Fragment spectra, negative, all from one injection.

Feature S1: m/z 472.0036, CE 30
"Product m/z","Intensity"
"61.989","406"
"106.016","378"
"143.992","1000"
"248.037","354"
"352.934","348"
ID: Unassigned. Retention time: 1587 s.

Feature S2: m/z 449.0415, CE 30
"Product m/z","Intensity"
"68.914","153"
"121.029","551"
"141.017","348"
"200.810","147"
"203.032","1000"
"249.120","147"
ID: Unassigned. Retention time: 1522 s.

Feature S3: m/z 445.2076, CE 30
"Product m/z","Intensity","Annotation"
"59.014","1000","C2H3O2-"
"163.847","264",""
"230.912","279",""
"435.233","320",""
ID: The ion is C21H33O10-. This ion alone may not settle the call. Confidence 0.90. Retention time: 1713 s.

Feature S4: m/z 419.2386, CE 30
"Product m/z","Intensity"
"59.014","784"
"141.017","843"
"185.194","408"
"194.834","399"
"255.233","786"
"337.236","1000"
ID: No annotation. Retention time: 1519 s.

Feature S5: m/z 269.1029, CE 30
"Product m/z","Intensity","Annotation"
"57.035","831","C3H5O-"
"143.072","1000","C7H11O3-"
"167.071","893","C9H11O3-"
"187.006","854",""
ID: The ion is C13H17O6-. Confidence 0.93. Retention time: 1629 s.

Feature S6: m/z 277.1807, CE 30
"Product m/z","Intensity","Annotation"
"59.014","206","C2H3O2-"
"71.887","111",""
"77.025","130","C2H5O3-"
"125.945","120",""
"277.182","1000","precursor"
ID: The ion is C17H25O3-. Confidence 0.98. Retention time: 1427 s.

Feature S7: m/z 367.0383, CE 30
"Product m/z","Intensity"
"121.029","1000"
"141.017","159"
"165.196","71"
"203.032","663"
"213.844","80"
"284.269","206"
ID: Not annotated. Retention time: 1566 s.

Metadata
Species: Caenorhabditis elegans
Acquired on: Thermo Orbitrap ID-X Tribrid
Preparation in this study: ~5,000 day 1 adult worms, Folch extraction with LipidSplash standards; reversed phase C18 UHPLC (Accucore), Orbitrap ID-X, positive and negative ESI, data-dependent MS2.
This injection: method: negative mode lipidomics, C18; time: day 1 adult; genotype: wild type; material: whole worms (day 1 adults); medium: NGM plates with OP50, 51 mM NaCl
Title: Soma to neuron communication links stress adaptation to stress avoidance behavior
